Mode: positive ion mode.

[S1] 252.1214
mz 83.0487 abund 2 (C5H7O+), mz 91.0536 abund 1,
mz 104.1063 abund 6 (C5H14NO+), mz 108.0799 abund 1 (C7H10N+),
mz 111.0433 abund 9 (C6H7O2+), mz 124.0749 abund 19 (C7H10NO+),
mz 132.1010 abund 1 (C6H14NO2+), mz 136.0749 abund 1 (C8H10NO+),
mz 178.0850 abund 2 (C10H12NO2+ (C3H6O2 lost)), mz 188.1062 abund 1,
mz 192.1004 abund 2 (C11H14NO2+ (C2H4O2 lost)), mz 192.1374 abund 1,
mz 216.1008 abund 1, mz 234.1110 abund 6 (C13H16NO3+ (H2O lost)),
mz 234.1453 abund 1, mz 252.1216 abund 100 (precursor)
What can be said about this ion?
Ion formula C13H18NO4+; adduct and structure open. tR 0.7 min.

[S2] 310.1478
mz 87.0438 abund 4, mz 98.0592 abund 9 (C5H8NO+),
mz 103.0383 abund 31 (C4H7O3+), mz 116.0698 abund 8 (C5H10NO2+),
mz 124.0755 abund 5 (C7H10NO+), mz 124.1122 abund 4,
mz 130.0855 abund 22 (C6H12NO2+), mz 144.0646 abund 19 (C6H10NO3+),
mz 148.0959 abund 40 (C6H14NO3+), mz 158.0802 abund 100 (C7H12NO3+),
mz 164.0698 abund 2, mz 218.1011 abund 55 (C9H16NO5+ (C3H8O3 lost)),
mz 250.1069 abund 2, mz 280.1482 abund 5,
mz 292.1551 abund 11, mz 292.1896 abund 2
What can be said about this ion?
Ion C12H24NO8+, likely [M+H]+ of C12H23NO8; structure open. tR 0.7 min.
Possible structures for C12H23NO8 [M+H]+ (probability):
  COC1OC(CC2(CO)NCC(O)C2O)C(O)C(O)C1O 0.07
  COC1OC(CN2CC(O)C(O)C2CO)C(O)C(O)C1O 0.05
  not listed 0.88

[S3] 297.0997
mz 81.0445 abund 4 (C4H5N2+), mz 122.0705 abund 100 (C6H8N3+),
mz 188.1181 abund 3, mz 205.1434 abund 3,
mz 269.1049 abund 7 (C11H17N4O2S+ (CO lost)), mz 279.1353 abund 2,
mz 297.1000 abund 64 (precursor)
Which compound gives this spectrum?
Best ion formula, uncertain: C12H17N4O3S+. tR 0.8 min.

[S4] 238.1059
mz 88.0755 abund 1, mz 97.0278 abund 1 (C5H5O2+),
mz 97.0642 abund 1 (C6H9O+), mz 99.8567 abund 1,
mz 106.0644 abund 1, mz 108.0802 abund 4 (C7H10N+),
mz 110.0957 abund 1, mz 124.0749 abund 13 (C7H10NO+),
mz 136.0745 abund 3 (C8H10NO+), mz 145.8599 abund 1,
mz 159.0906 abund 1, mz 164.0689 abund 1 (C9H10NO2+ (C3H6O2 lost)),
mz 164.1060 abund 1 (C10H14NO+ (C2H2O3 lost)), mz 176.1063 abund 1 (C11H14NO+ (CH2O3 lost)),
mz 178.0851 abund 14 (C10H12NO2+ (C2H4O2 lost)), mz 178.1204 abund 1,
mz 180.1375 abund 1, mz 192.1008 abund 1 (C11H14NO2+ (CH2O2 lost)),
mz 194.1158 abund 1, mz 195.0021 abund 2,
mz 220.0965 abund 3, mz 220.1140 abund 1,
mz 220.1326 abund 1, mz 238.1062 abund 100 (precursor)
Annotation?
Ion formula C12H16NO4+; adduct and structure open. tR 0.8 min.

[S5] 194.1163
mz 107.0484 abund 3 (C7H7O+ (C4H9NO lost)), mz 135.0431 abund 45 (C8H7O2+ (C3H9N lost)),
mz 138.0652 abund 1, mz 176.1054 abund 2 (C11H14NO+ (H2O lost)),
mz 194.1166 abund 100 (precursor)
What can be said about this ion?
Ion formula C11H16NO2+; adduct and structure open. tR 0.8 min.

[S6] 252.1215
mz 83.0487 abund 3 (C5H7O+), mz 108.0800 abund 1 (C7H10N+),
mz 111.0433 abund 11 (C6H7O2+), mz 124.0748 abund 22 (C7H10NO+),
mz 136.0747 abund 1, mz 162.0763 abund 1,
mz 188.1054 abund 1, mz 192.1004 abund 1 (C11H14NO2+ (C2H4O2 lost)),
mz 216.1009 abund 1, mz 234.1109 abund 3 (C13H16NO3+ (H2O lost)),
mz 252.1214 abund 100 (precursor)
Which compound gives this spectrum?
Ion formula C13H18NO4+; adduct and structure open. tR 0.9 min.

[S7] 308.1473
mz 79.0538 abund 1 (C6H7+), mz 83.0487 abund 1 (C5H7O+),
mz 84.0441 abund 1 (C4H6NO+), mz 85.0279 abund 1 (C4H5O2+),
mz 86.0960 abund 1 (C5H12N+), mz 93.0692 abund 1 (C7H9+),
mz 95.0486 abund 1 (C6H7O+), mz 97.0278 abund 1 (C5H5O2+),
mz 97.0643 abund 1 (C6H9O+), mz 99.0434 abund 1 (C5H7O2+),
mz 108.0801 abund 1 (C7H10N+), mz 111.0434 abund 2 (C6H7O2+),
mz 121.0639 abund 1 (C8H9O+), mz 124.0749 abund 15 (C7H10NO+),
mz 125.0589 abund 1 (C7H9O2+), mz 136.0748 abund 1 (C8H10NO+),
mz 138.0542 abund 1 (C7H8NO2+), mz 148.0746 abund 1 (C9H10NO+),
mz 149.0584 abund 2 (C9H9O2+), mz 162.0904 abund 4 (C10H12NO+),
mz 178.0848 abund 1 (C10H12NO2+), mz 248.1267 abund 1 (C14H18NO3+ (C2H4O2 lost)),
mz 262.1414 abund 2 (C15H20NO3+ (CH2O2 lost)), mz 264.1777 abund 3,
mz 290.1058 abund 1, mz 290.1380 abund 3,
mz 290.1738 abund 1, mz 308.1475 abund 100 (precursor)
Identity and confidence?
Ion formula C16H22NO5+; adduct and structure open. tR 1.0 min.

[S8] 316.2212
mz 83.0851 abund 2, mz 84.0804 abund 1,
mz 86.0960 abund 1, mz 100.1114 abund 52 (C6H14N+),
mz 110.0593 abund 3 (C6H8NO+), mz 111.0433 abund 1,
mz 114.0906 abund 1, mz 116.0700 abund 2,
mz 117.1379 abund 3 (C6H17N2+), mz 128.0698 abund 2,
mz 136.0748 abund 1, mz 139.0858 abund 1,
mz 154.1216 abund 1, mz 164.0697 abund 3 (C9H10NO2+),
mz 172.0958 abund 1, mz 182.0801 abund 19,
mz 186.1121 abund 2, mz 200.0903 abund 9 (C9H14NO4+),
mz 203.1377 abund 1, mz 209.1635 abund 18 (C12H21N2O+),
mz 210.1479 abund 1, mz 227.1740 abund 10 (C12H23N2O2+ (C3H7NO2 lost)),
mz 280.1527 abund 2, mz 280.1992 abund 2,
mz 298.1634 abund 5, mz 298.2104 abund 4 (C15H28N3O3+ (H2O lost)),
mz 299.1946 abund 1, mz 316.2212 abund 100 (precursor)
Which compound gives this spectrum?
Best ion formula, uncertain: C15H30N3O4+. tR 1.0 min.

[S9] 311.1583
mz 86.0960 abund 100 (C5H12N+), mz 122.0704 abund 3,
mz 123.0783 abund 3, mz 124.0748 abund 2,
mz 136.0748 abund 13 (C8H10NO+), mz 152.0698 abund 6 (C8H10NO2+),
mz 153.1013 abund 8 (C8H13N2O+), mz 198.0747 abund 16 (C9H12NO4+),
mz 247.1071 abund 2, mz 275.1014 abund 3,
mz 293.1117 abund 10, mz 293.1580 abund 8,
mz 311.1610 abund 43 (precursor)
Best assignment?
Ion C15H23N2O5+, likely [M+H]+ of C15H22N2O5; structure open. Class: Carboxylic acids and derivatives. tR 1.0 min.
Possible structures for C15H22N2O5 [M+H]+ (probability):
  CC(C)CC(N)C(=O)NC(Cc1ccc(O)c(O)c1)C(=O)O 0.12
  CCC(C)C(N)C(=O)NC(Cc1ccc(O)c(O)c1)C(=O)O (in silico) 0.05
  not listed 0.83

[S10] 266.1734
mz 79.0538 abund 1 (C6H7+), mz 83.0487 abund 2 (C5H7O+),
mz 84.0806 abund 1 (C5H10N+), mz 97.0642 abund 6 (C6H9O+),
mz 107.0486 abund 1, mz 108.0799 abund 1 (C7H10N+),
mz 111.0433 abund 10 (C6H7O2+), mz 120.0806 abund 1 (C8H10N+),
mz 124.0749 abund 23 (C7H10NO+), mz 125.0587 abund 2 (C7H9O2+),
mz 136.0752 abund 1 (C8H10NO+), mz 138.1269 abund 2 (C9H16N+),
mz 164.1422 abund 1 (C11H18N+), mz 166.0858 abund 1,
mz 180.1370 abund 1 (C11H18NO+ (C4H6O2 lost)), mz 192.1016 abund 1,
mz 198.1107 abund 3 (C10H16NO3+ (C5H8 lost)), mz 206.1163 abund 2 (C12H16NO2+ (C3H8O lost)),
mz 220.0958 abund 1, mz 220.1328 abund 1,
mz 221.1278 abund 1, mz 230.1170 abund 1,
mz 234.1109 abund 2, mz 248.0888 abund 5,
mz 248.1279 abund 4, mz 248.1632 abund 2 (C15H22NO2+ (H2O lost)),
mz 249.1236 abund 1, mz 266.1742 abund 100 (precursor)
What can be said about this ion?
Ion formula C15H24NO3+; adduct and structure open. tR 1.1 min.

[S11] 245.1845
mz 83.0851 abund 4 (C6H11+), mz 100.1114 abund 88 (C6H14N+),
mz 111.0432 abund 2, mz 117.1378 abund 7 (C6H17N2+),
mz 182.1526 abund 2, mz 203.1013 abund 2,
mz 209.1635 abund 20 (C12H21N2O+ (2 H2O lost)), mz 210.1473 abund 4 (C12H20NO2+ (H2O + NH3 lost)),
mz 227.1738 abund 10 (C12H23N2O2+ (H2O lost)), mz 245.1844 abund 100 (precursor)
Which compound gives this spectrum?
Ion C12H25N2O3+, likely [M+H]+ of C12H24N2O3; structure open. tR 1.1 min.
Possible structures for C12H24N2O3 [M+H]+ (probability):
  6-(6-aminohexylamino)-6-oxohexanoic acid, NCCCCCCNC(=O)CCCCC(=O)O (in silico) 0.22
  not listed 0.78

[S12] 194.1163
mz 80.0489 abund 1 (C5H6N+), mz 86.0959 abund 1 (C5H12N+),
mz 91.0536 abund 3 (C7H7+), mz 94.0395 abund 1,
mz 106.0643 abund 1 (C7H8N+ (C4H8O2 lost)), mz 107.0483 abund 1 (C7H7O+ (C4H9NO lost)),
mz 108.0800 abund 1 (C7H10N+ (C4H6O2 lost)), mz 111.9675 abund 1,
mz 120.0800 abund 1 (C8H10N+ (C3H6O2 lost)), mz 121.0877 abund 3 (C8H11N+•),
mz 124.0497 abund 6, mz 127.0695 abund 1,
mz 134.0955 abund 2 (C9H12N+ (C2H4O2 lost)), mz 135.0431 abund 11 (C8H7O2+ (C3H9N lost)),
mz 147.1158 abund 4, mz 148.0743 abund 1 (C9H10NO+ (C2H6O lost)),
mz 148.1111 abund 6 (C10H14N+ (CH2O2 lost)), mz 162.0901 abund 2 (C10H12NO+ (CH4O lost)),
mz 163.0605 abund 1, mz 166.0852 abund 1 (C9H12NO2+ (C2H4 lost)),
mz 170.9718 abund 1, mz 176.0695 abund 3,
mz 176.1057 abund 16 (C11H14NO+ (H2O lost)), mz 176.1406 abund 1,
mz 177.0895 abund 1 (C11H13O2+ (NH3 lost)), mz 179.0788 abund 1,
mz 181.0704 abund 1, mz 194.1164 abund 100 (precursor)
Identity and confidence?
Ion C11H16NO2+, likely [M+H]+ of C11H15NO2; structure open. tR 1.1 min.

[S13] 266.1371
mz 83.0488 abund 2 (C5H7O+), mz 84.0804 abund 1,
mz 86.0958 abund 1, mz 91.0535 abund 1,
mz 97.0642 abund 2 (C6H9O+), mz 108.0800 abund 1 (C7H10N+),
mz 111.0433 abund 12 (C6H7O2+), mz 124.0749 abund 16 (C7H10NO+),
mz 125.0585 abund 1 (C7H9O2+), mz 136.0746 abund 1 (C8H10NO+),
mz 138.1270 abund 1, mz 164.1422 abund 1 (C11H18N+),
mz 180.1372 abund 1 (C11H18NO+ (C3H2O3 lost)), mz 181.1456 abund 1,
mz 188.1054 abund 1 (C12H14NO+ (C2H6O3 lost)), mz 192.1000 abund 1 (C11H14NO2+ (C3H6O2 lost)),
mz 198.1111 abund 3 (C10H16NO3+ (C4H4O lost)), mz 202.0849 abund 1 (C12H12NO2+ (C2H8O2 lost)),
mz 206.1168 abund 1 (C12H16NO2+ (C2H4O2 lost)), mz 220.0956 abund 1 (C12H14NO3+ (C2H6O lost)),
mz 221.1273 abund 1, mz 230.0801 abund 1,
mz 234.1112 abund 3 (C13H16NO3+ (CH4O lost)), mz 248.0888 abund 5,
mz 248.1267 abund 3 (C14H18NO3+ (H2O lost)), mz 248.1635 abund 2,
mz 249.1223 abund 1, mz 266.1372 abund 100 (precursor)
What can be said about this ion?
Ion formula C14H20NO4+; adduct and structure open. tR 1.2 min.

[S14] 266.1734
mz 79.0540 abund 1, mz 83.0487 abund 3 (C5H7O+),
mz 97.0641 abund 4 (C6H9O+), mz 108.0799 abund 2 (C7H10N+),
mz 111.0433 abund 18 (C6H7O2+), mz 120.0800 abund 1,
mz 124.0749 abund 27 (C7H10NO+), mz 125.0589 abund 2 (C7H9O2+),
mz 136.0746 abund 1 (C8H10NO+), mz 138.1268 abund 1,
mz 164.0691 abund 1, mz 164.1418 abund 2 (C11H18N+),
mz 180.1010 abund 1, mz 180.1374 abund 1,
mz 188.1053 abund 1 (C12H14NO+ (C3H10O2 lost)), mz 192.1006 abund 1 (C11H14NO2+ (C4H10O lost)),
mz 198.1110 abund 4 (C10H16NO3+ (C5H8 lost)), mz 202.0845 abund 1,
mz 206.1163 abund 1, mz 220.0956 abund 1,
mz 221.1273 abund 1, mz 230.0797 abund 1,
mz 230.1165 abund 1, mz 234.1111 abund 4,
mz 248.0894 abund 9, mz 248.1273 abund 4,
mz 248.1627 abund 2 (C15H22NO2+ (H2O lost)), mz 266.1731 abund 100 (precursor)
Best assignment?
Ion formula C15H24NO3+; adduct and structure open. tR 1.2 min.

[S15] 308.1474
mz 83.0489 abund 1 (C5H7O+), mz 84.0805 abund 2 (C5H10N+),
mz 104.0700 abund 1 (C4H10NO2+), mz 111.0434 abund 5 (C6H7O2+),
mz 121.0641 abund 1 (C8H9O+), mz 124.0749 abund 4 (C7H10NO+),
mz 125.0590 abund 1 (C7H9O2+), mz 129.1016 abund 1,
mz 130.0638 abund 2 (C9H8N+), mz 132.0799 abund 1 (C9H10N+),
mz 138.0540 abund 2 (C7H8NO2+), mz 149.0589 abund 1 (C9H9O2+),
mz 158.0592 abund 1 (C10H8NO+), mz 162.0903 abund 18 (C10H12NO+),
mz 175.0856 abund 3, mz 180.1008 abund 1 (C10H14NO2+),
mz 188.1060 abund 1 (C12H14NO+), mz 203.0798 abund 1,
mz 221.0910 abund 4, mz 248.1270 abund 1 (C14H18NO3+ (C2H4O2 lost)),
mz 262.1414 abund 4 (C15H20NO3+ (CH2O2 lost)), mz 279.0840 abund 1,
mz 290.1092 abund 2, mz 290.1373 abund 6 (C16H20NO4+ (H2O lost)),
mz 290.1739 abund 1, mz 291.0961 abund 1,
mz 291.1320 abund 2, mz 308.1476 abund 100 (precursor)
Best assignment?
Ion formula C16H22NO5+; adduct and structure open. tR 1.2 min.

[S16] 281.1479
mz 81.0445 abund 1, mz 84.0439 abund 1,
mz 86.0959 abund 1, mz 91.0536 abund 1,
mz 120.0801 abund 1 (C8H10N+), mz 122.0704 abund 6,
mz 123.0783 abund 17, mz 136.0749 abund 4 (C8H10NO+),
mz 165.0763 abund 3, mz 175.0736 abund 1,
mz 176.0696 abund 1, mz 182.0798 abund 1 (C9H12NO3+ (C5H9NO lost)),
mz 193.1326 abund 1 (C11H17N2O+ (C3H4O3 lost)), mz 207.1108 abund 1,
mz 217.0965 abund 1, mz 217.1323 abund 1,
mz 219.1111 abund 1, mz 219.1480 abund 1 (C13H19N2O+ (CH2O3 lost)),
mz 221.0905 abund 1, mz 235.1067 abund 1 (C12H15N2O3+ (C2H6O lost)),
mz 237.1215 abund 1 (C12H17N2O3+ (C2H4O lost)), mz 245.0882 abund 1,
mz 245.1270 abund 25 (C14H17N2O2+ (2 H2O lost)), mz 263.1023 abund 3,
mz 263.1371 abund 22 (C14H19N2O3+ (H2O lost)), mz 263.1688 abund 1,
mz 264.0851 abund 1, mz 281.1487 abund 100 (precursor)
Which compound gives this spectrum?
Ion formula C14H21N2O4+; adduct and structure open. tR 1.2 min.

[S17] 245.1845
mz 83.0851 abund 4 (C6H11+), mz 100.1114 abund 89 (C6H14N+),
mz 117.1378 abund 7 (C6H17N2+), mz 209.1634 abund 20 (C12H21N2O+ (2 H2O lost)),
mz 210.1473 abund 3, mz 227.1739 abund 10 (C12H23N2O2+ (H2O lost)),
mz 245.1844 abund 100 (precursor)
What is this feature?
Ion C12H25N2O3+, likely [M+H]+ of C12H24N2O3; structure open. tR 1.2 min.
Possible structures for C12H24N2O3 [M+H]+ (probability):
  6-(6-aminohexylamino)-6-oxohexanoic acid, NCCCCCCNC(=O)CCCCC(=O)O (in silico) 0.22
  not listed 0.78

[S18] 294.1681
mz 79.0540 abund 1 (C6H7+), mz 81.0695 abund 1 (C6H9+),
mz 83.0486 abund 1 (C5H7O+), mz 84.0803 abund 1 (C5H10N+),
mz 85.0278 abund 1 (C4H5O2+), mz 86.0960 abund 2 (C5H12N+),
mz 87.0434 abund 1 (C4H7O2+), mz 97.0279 abund 1 (C5H5O2+),
mz 100.1115 abund 1 (C6H14N+), mz 111.0434 abund 2 (C6H7O2+),
mz 120.0800 abund 2 (C8H10N+), mz 124.0748 abund 5 (C7H10NO+),
mz 136.0747 abund 3 (C8H10NO+), mz 162.0902 abund 2 (C10H12NO+),
mz 201.0644 abund 1, mz 232.1316 abund 2 (C14H18NO2+ (C2H6O2 lost)),
mz 234.1112 abund 4 (C13H16NO3+ (C3H8O lost)), mz 234.1482 abund 1 (C14H20NO2+ (C2H4O2 lost)),
mz 248.0898 abund 1, mz 248.1636 abund 1 (C15H22NO2+ (CH2O2 lost)),
mz 249.1584 abund 1, mz 250.1434 abund 3,
mz 252.9720 abund 1, mz 276.0843 abund 2,
mz 276.1234 abund 2, mz 276.1581 abund 2 (C16H22NO3+ (H2O lost)),
mz 277.1169 abund 2, mz 294.1683 abund 100 (precursor)
What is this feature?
Ion formula C16H24NO4+; adduct and structure open. tR 1.2 min.

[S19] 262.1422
mz 84.0439 abund 1, mz 86.0961 abund 1 (C5H12N+),
mz 95.0848 abund 1, mz 120.0800 abund 1 (C8H10N+),
mz 130.0645 abund 1 (C9H8N+), mz 145.0877 abund 1,
mz 147.1037 abund 1, mz 172.1109 abund 3 (C12H14N+ (C3H6O3 lost)),
mz 186.1260 abund 1 (C13H16N+ (C2H4O3 lost)), mz 187.1342 abund 1,
mz 188.1421 abund 2 (C13H18N+ (C2H2O3 lost)), mz 198.1287 abund 1,
mz 216.1014 abund 1 (C13H14NO2+ (C2H6O lost)), mz 216.1370 abund 14 (C14H18NO+ (CH2O2 lost)),
mz 227.0901 abund 1, mz 244.0929 abund 1,
mz 244.1328 abund 1, mz 244.1683 abund 1,
mz 262.1421 abund 100 (precursor)
What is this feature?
Ion formula C15H20NO3+; adduct and structure open. tR 1.2 min.

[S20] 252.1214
mz 86.0959 abund 2 (C5H12N+), mz 87.0436 abund 2 (C4H7O2+),
mz 91.0536 abund 11 (C7H7+), mz 97.0277 abund 2 (C5H5O2+),
mz 108.0800 abund 3 (C7H10N+), mz 111.0434 abund 7 (C6H7O2+),
mz 120.0803 abund 2 (C8H10N+), mz 124.0749 abund 12 (C7H10NO+),
mz 136.0750 abund 4 (C8H10NO+), mz 136.1109 abund 1,
mz 139.0388 abund 1, mz 147.0626 abund 3,
mz 152.0697 abund 2, mz 164.1424 abund 2 (C11H18N+ (C2O4 lost)),
mz 178.0849 abund 9 (C10H12NO2+ (C3H6O2 lost)), mz 190.0847 abund 2 (C11H12NO2+ (C2H6O2 lost)),
mz 192.0998 abund 4 (C11H14NO2+ (C2H4O2 lost)), mz 199.0576 abund 1,
mz 206.0796 abund 3 (C11H12NO3+ (C2H6O lost)), mz 206.1163 abund 2 (C12H16NO2+ (CH2O2 lost)),
mz 208.1678 abund 1, mz 216.1004 abund 2 (C13H14NO2+ (2 H2O lost)),
mz 234.0763 abund 4, mz 234.1107 abund 40 (C13H16NO3+ (H2O lost)),
mz 234.1460 abund 6, mz 234.1839 abund 1,
mz 235.1086 abund 2, mz 252.1218 abund 100 (precursor)
Identity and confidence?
Ion formula C13H18NO4+; adduct and structure open. tR 1.2 min.

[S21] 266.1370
mz 83.0486 abund 3 (C5H7O+), mz 84.0805 abund 1,
mz 91.0539 abund 1 (C7H7+), mz 97.0646 abund 1 (C6H9O+),
mz 108.0804 abund 1 (C7H10N+), mz 111.0433 abund 15 (C6H7O2+),
mz 124.0748 abund 17 (C7H10NO+), mz 125.0593 abund 1 (C7H9O2+),
mz 136.0752 abund 1 (C8H10NO+), mz 138.1272 abund 1,
mz 164.1431 abund 1 (C11H18N+), mz 180.1370 abund 1 (C11H18NO+ (C3H2O3 lost)),
mz 181.1451 abund 1, mz 188.1064 abund 1 (C12H14NO+ (C2H6O3 lost)),
mz 192.1011 abund 1 (C11H14NO2+ (C3H6O2 lost)), mz 198.1110 abund 4 (C10H16NO3+ (C4H4O lost)),
mz 202.0858 abund 1 (C12H12NO2+ (C2H8O2 lost)), mz 206.1173 abund 1,
mz 216.1016 abund 1, mz 220.0961 abund 1,
mz 222.1843 abund 1, mz 230.1171 abund 1 (C14H16NO2+ (2 H2O lost)),
mz 234.1109 abund 3 (C13H16NO3+ (CH4O lost)), mz 248.0885 abund 4,
mz 248.1274 abund 4 (C14H18NO3+ (H2O lost)), mz 248.1632 abund 1,
mz 249.1241 abund 1, mz 266.1380 abund 100 (precursor)
Identity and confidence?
Ion formula C14H20NO4+; adduct and structure open. tR 1.3 min.

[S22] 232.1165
mz 80.0491 abund 34 (C5H6N+), mz 81.0696 abund 8 (C6H9+),
mz 84.0440 abund 25 (C4H6NO+), mz 85.0279 abund 41 (C4H5O2+),
mz 86.0959 abund 18 (C5H12N+), mz 87.0991 abund 13,
mz 89.0591 abund 10 (C4H9O2+), mz 97.0644 abund 7 (C6H9O+),
mz 98.0595 abund 9 (C5H8NO+), mz 99.0434 abund 19 (C5H7O2+),
mz 102.0542 abund 30 (C4H8NO2+), mz 108.0801 abund 18 (C7H10N+),
mz 109.0642 abund 26 (C7H9O+), mz 125.0589 abund 7 (C7H9O2+),
mz 126.0541 abund 28 (C6H8NO2+), mz 126.0905 abund 28 (C7H12NO+),
mz 127.0745 abund 23 (C7H11O2+), mz 136.0747 abund 27 (C8H10NO+ (C2H8O4 lost)),
mz 137.0588 abund 7 (C8H9O2+ (C2H9NO3 lost)), mz 140.0699 abund 7 (C7H10NO2+ (C3H8O3 lost)),
mz 143.0694 abund 19 (C7H11O3+ (C3H7NO2 lost)), mz 154.0852 abund 85 (C8H12NO2+ (C2H6O3 lost)),
mz 155.0693 abund 27 (C8H11O3+ (C2H7NO2 lost)), mz 168.1009 abund 8 (C9H14NO2+ (CH2O2 + H2O lost)),
mz 172.0957 abund 100 (C8H14NO3+ (C2H4O2 lost)), mz 190.1061 abund 20 (C8H16NO4+ (C2H2O lost)),
mz 196.0955 abund 16 (C10H14NO3+ (2 H2O lost)), mz 214.1058 abund 33 (C10H16NO4+ (H2O lost))
Best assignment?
Ion C10H18NO5+, likely [M+H]+ of C10H17NO5; structure open. tR 1.3 min.

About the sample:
Source given for the study: environmental samples
Mass spectrometer: Q Exactive
Study design: Non-targeted LC-MS/MS of seawater dissolved organic matter and sea spray aerosol from a mesocosm experiment with induced phytoplankton blooms. Samples come from three blooms and replicate mesocosm tanks (MART A, B, C), with filter, PPL and methanol blanks.
Extract: PPL solid-phase extraction
Bloom: 3
Material: seawater dissolved organic matter
Setting: BEAST 2018 mesocosm experiment
Project: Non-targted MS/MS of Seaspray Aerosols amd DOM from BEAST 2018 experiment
Keywords: DOM, Seaspray, Aerosol
MassIVE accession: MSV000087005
